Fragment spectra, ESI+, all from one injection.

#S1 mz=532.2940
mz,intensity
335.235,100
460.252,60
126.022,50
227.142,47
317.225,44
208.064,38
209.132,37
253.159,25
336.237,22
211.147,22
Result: C26H46NO8S+; most likely C26H45NO8S as [M+H]+. No structure assigned. RT 212 s.
Candidates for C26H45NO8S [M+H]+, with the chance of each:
- CC(CCC(=O)NCCS(=O)(=O)O)C1CCC2(O)C3C(O)CC4CC(O)CC(O)C4(C)C3CCC12C (4%)
- CC(CCC(=O)NCCS(=O)(=O)O)C1CCC2C3C(O)C(O)C4CC(O)CCC4(C)C3CC(O)C12C (in silico) (3%)
- CC(CCC(=O)NCCS(=O)(=O)O)C1CCC2C3C(O)CC4CC(O)CC(O)C4(C)C3CC(O)C12C (in silico) (3%)
- not listed (90%)
Peak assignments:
- 460.252 C26H38NO4S+ loss of H8O4
- 335.235 C24H31O+ loss of C2H15NO7S
- 227.142 C16H19O+
- 211.147 C16H19+
- 209.132 C16H17+
- 208.064 C7H14NO4S+
- 126.022 C2H8NO3S+

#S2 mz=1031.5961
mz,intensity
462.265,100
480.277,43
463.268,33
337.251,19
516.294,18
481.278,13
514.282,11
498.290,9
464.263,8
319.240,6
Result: Composition C52H91N2O14S2+; not identified further. RT 214 s.
Candidates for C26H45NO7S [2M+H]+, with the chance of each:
- Taurocholic acid, CC(CCC(=O)NCCS(=O)(=O)O)C1CCC2C3C(O)CC4CC(O)CCC4(C)C3CC(O)C12C (30%)
- CC1CC(O)CC2CC(O)C3C(CC(O)C4(C)C(C(C)CCC(=O)NCCS(=O)(=O)O)CCC34)C12 (3%)
- not listed (67%)

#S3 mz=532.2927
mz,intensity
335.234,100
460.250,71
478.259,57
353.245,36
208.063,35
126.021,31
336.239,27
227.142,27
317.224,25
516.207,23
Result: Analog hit: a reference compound | CC(CCC(=O)NCCS(=O)(=O)O)C1CCC2C3C(O)CC4CC(=O)CCC4(C)C3CC(O)C12C | [M+H]+ | delta +18.0106 | +H2O. 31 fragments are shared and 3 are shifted. That gives C26H46NO8S+. Suggests water added: a hydrated form, or a less dehydrated ion of the same compound. The scaffold is a hypothesis. RT 219 s.
Peak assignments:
- 478.259 C26H40NO5S+ loss of 3 H2O
- 460.250 C26H38NO4S+ loss of H8O4
- 353.245 C24H33O2+ loss of C2H13NO6S
- 335.234 C24H31O+ loss of C2H15NO7S
- 317.224 C24H29+
- 227.142 C16H19O+
- 208.063 C7H14NO4S+
- 126.021 C2H8NO3S+

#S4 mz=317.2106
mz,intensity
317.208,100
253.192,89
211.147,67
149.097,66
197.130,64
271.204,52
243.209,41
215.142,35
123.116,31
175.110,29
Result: Composition C20H29O3+; not identified further. RT 284 s.
Peak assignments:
- 317.208 C20H29O3+ precursor
- 271.204 C19H27O+ loss of CH2O2
- 253.192 C19H25+ loss of CH2O2 + H2O
- 243.209 C18H27+ loss of C2H2O3
- 215.142 C15H19O+ loss of C5H10O2
- 211.147 C16H19+ loss of C4H10O3
- 175.110 C12H15O+ loss of C8H14O2
- 149.097 C10H13O+ loss of C10H16O2
- 123.116 C9H15+ loss of C11H14O3

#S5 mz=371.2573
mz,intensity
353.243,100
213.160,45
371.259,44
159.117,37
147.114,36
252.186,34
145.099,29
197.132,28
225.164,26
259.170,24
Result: Composition C24H35O3+; not identified further. RT 288 s.
Peak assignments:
- 371.259 C24H35O3+ precursor
- 353.243 C24H33O2+ loss of H2O
- 259.170 C17H23O2+ loss of C7H12O
- 225.164 C17H21+ loss of C7H14O3
- 197.132 C15H17+ loss of C9H18O3
- 159.117 C12H15+
- 145.099 C11H13+

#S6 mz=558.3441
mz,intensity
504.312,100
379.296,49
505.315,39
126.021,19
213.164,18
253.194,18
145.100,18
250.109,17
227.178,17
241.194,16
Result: Level 3: related to the [M+H]+ ion of a known compound, CC(CCC(=O)NCCS(=O)(=O)O)C1C(O)CC2C3C(O)CC4CC(O)CCC4(C)C3CCC21C, with +C3H6 (+42.0470 Da). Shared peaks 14, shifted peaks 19. Formula C29H51NO7S, [M+H]+. The link is tentative. RT 295 s.
Peak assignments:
- 504.312 C29H46NO4S+ loss of 3 H2O
- 379.296 C27H39O+ loss of C2H13NO6S
- 253.194 C19H25+
- 241.194 C18H25+
- 227.178 C17H23+
- 213.164 C16H21+
- 145.100 C11H13+
- 126.021 C2H8NO3S+

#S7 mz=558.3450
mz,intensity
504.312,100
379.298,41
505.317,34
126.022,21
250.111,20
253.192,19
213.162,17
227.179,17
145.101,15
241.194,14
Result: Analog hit: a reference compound | CC(CCC(=O)NCCS(=O)(=O)O)C1C(O)CC2C3C(O)CC4CC(O)CCC4(C)C3CCC21C | [M+H]+ | delta +42.0470 | +C3H6. (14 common, 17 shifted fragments) Formula C29H51NO7S, [M+H]+. The formula is firmer than the structure. RT 296 s.
Peak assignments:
- 504.312 C29H46NO4S+ loss of 3 H2O
- 253.192 C19H25+
- 250.111 C10H20NO4S+
- 241.194 C18H25+
- 227.179 C17H23+
- 213.162 C16H21+
- 145.101 C11H13+
- 126.022 C2H8NO3S+

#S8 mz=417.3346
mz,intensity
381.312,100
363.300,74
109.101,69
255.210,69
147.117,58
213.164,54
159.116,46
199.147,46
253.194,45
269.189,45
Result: Composition C27H45O3+; not identified further. RT 314 s.
Peak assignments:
- 381.312 C27H41O+ loss of 2 H2O
- 363.300 C27H39+ loss of 3 H2O
- 255.210 C19H27+ loss of C8H18O3
- 213.164 C16H21+
- 199.147 C15H19+
- 159.116 C12H15+
- 147.117 C11H15+
- 109.101 C8H13+

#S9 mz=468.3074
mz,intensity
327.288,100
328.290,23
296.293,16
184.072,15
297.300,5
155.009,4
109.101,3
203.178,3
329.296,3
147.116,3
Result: Composition C22H47NO7P+; not identified further. Class: Glycerophospholipids. RT 367 s.
Peak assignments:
- 327.288 C20H39O3+ loss of C2H8NO4P
- 296.293 C19H38NO+ loss of C3H9O6P

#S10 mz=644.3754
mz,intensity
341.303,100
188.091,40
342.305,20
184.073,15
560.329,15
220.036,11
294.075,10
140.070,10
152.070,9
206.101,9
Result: C29H59NO12P+; most likely C29H58NO12P as [M+H]+. No structure assigned. RT 374 s.
Candidates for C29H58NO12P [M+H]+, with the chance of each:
- CCCCCCCCCCCCCCCCCC(=O)OCC(O)COP(=O)(O)OCCNCC1(O)OCC(O)C(O)C1O (32%)
- CCCCCCCCCCCCCCCCCC(=O)OC(CO)COP(=O)(O)OCCNCC1(O)OCC(O)C(O)C1O (17%)
- not listed (51%)
Peak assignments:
- 560.329 C28H51NO8P+ loss of CH8O4
- 341.303 C21H41O3+
- 220.036 C7H11NO5P+
- 206.101 C8H16NO5+
- 188.091 C8H14NO4+
- 152.070 C8H10NO2+
- 140.070 C7H10NO2+

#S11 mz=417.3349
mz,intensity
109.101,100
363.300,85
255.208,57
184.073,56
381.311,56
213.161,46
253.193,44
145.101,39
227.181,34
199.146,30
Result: Level 4: C27H45O3+. RT 424 s.
Peak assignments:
- 381.311 C27H41O+ loss of 2 H2O
- 363.300 C27H39+ loss of 3 H2O
- 255.208 C19H27+ loss of C8H18O3
- 227.181 C17H23+ loss of C10H22O3
- 213.161 C16H21+
- 199.146 C15H19+
- 145.101 C11H13+
- 109.101 C8H13+

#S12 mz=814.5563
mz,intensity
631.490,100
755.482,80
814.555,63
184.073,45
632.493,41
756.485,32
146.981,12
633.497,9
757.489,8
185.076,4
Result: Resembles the [M+Na]+ spectrum of PC 34:1 (m/z 782.5670); the precursor differs by +O2. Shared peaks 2, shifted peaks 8. That gives C42H82NO10P ([M+Na]+). Reads as two more oxygens. The scaffold is a hypothesis. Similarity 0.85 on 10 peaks. RT 436 s.
Peak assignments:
- 814.555 C42H82NNaO10P+ precursor
- 755.482 C39H73NaO10P+ loss of C3H9N
- 146.981 C2H5NaO4P+

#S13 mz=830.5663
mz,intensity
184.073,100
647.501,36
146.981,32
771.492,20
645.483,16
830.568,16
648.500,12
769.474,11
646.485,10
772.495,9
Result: Composition C46H82NNaO8P+; not identified further. RT 440 s.
Peak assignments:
- 830.568 C46H82NNaO8P+ precursor
- 771.492 C43H73NaO8P+ loss of C3H9N
- 146.981 C2H5NaO4P+

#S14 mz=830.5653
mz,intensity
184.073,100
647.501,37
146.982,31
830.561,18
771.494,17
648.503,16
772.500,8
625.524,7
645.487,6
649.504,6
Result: Composition C46H82NNaO8P+; not identified further. RT 471 s.
Peak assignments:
- 830.561 C46H82NNaO8P+ precursor
- 771.494 C43H73NaO8P+ loss of C3H9N
- 146.982 C2H5NaO4P+

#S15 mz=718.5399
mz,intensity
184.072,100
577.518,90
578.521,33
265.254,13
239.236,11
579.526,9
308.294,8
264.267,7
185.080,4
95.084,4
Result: Composition C39H77NO8P+; not identified further. Class: Glycerophospholipids. RT 512 s.
Peak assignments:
- 577.518 C37H69O4+ loss of C2H8NO4P
- 308.294 C20H38NO+
- 265.254 C18H33O+
- 264.267 C18H34N+
- 239.236 C16H31O+
- 185.080 C9H13O4+
- 95.084 C7H11+

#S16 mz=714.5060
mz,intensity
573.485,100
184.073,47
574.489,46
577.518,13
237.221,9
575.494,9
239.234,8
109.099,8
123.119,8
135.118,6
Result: Composition C39H73NO8P+; not identified further. Class: Glycerophospholipids. RT 528 s.
Peak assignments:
- 577.518 C37H69O4+ loss of C2H4NO4P
- 573.485 C37H65O4+ loss of C2H8NO4P
- 237.221 C16H29O+
- 135.118 C10H15+
- 109.099 C8H13+

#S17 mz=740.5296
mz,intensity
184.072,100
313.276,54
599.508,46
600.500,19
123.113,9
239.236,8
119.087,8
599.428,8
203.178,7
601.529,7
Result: Composition C41H75NO8P+; not identified further. RT 574 s.
Peak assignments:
- 600.500 C38H66NO4+ loss of C3H9O4P
- 599.508 C39H67O4+ loss of C2H8NO4P
- 239.236 C16H31O+
- 203.178 C15H23+
- 119.087 C9H11+

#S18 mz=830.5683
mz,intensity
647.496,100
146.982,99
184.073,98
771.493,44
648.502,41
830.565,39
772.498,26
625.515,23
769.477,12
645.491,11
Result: Composition C46H82NNaO8P+; not identified further. RT 616 s.
Peak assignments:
- 830.565 C46H82NNaO8P+ precursor
- 771.493 C43H73NaO8P+ loss of C3H9N
- 146.982 C2H5NaO4P+

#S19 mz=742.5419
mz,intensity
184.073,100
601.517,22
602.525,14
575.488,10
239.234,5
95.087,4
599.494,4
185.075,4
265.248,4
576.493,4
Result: Composition C41H77NO8P+; not identified further. Class: Glycerophospholipids. RT 637 s.
Peak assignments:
- 602.525 C35H73NO4P+ loss of C6H4O4
- 601.517 C39H69O4+ loss of C2H8NO4P
- 239.234 C16H31O+
- 95.087 C7H11+

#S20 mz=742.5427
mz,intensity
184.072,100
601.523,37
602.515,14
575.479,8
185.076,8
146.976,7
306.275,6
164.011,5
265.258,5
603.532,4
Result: Composition C41H77NO8P+; not identified further. Class: Glycerophospholipids. RT 642 s.
Peak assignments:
- 602.515 C38H68NO4+ loss of C3H9O4P
- 601.523 C39H69O4+ loss of C2H8NO4P
- 306.275 C20H36NO+

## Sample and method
Source given for the study: animalia
Instrument: maXis
Preparation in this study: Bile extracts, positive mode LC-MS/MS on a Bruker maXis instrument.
Method: positive mode LC-MS/MS, maXis
Material: bile
Title: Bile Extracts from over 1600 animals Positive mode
Tags: Bile Acids, Animals, Bile Salts
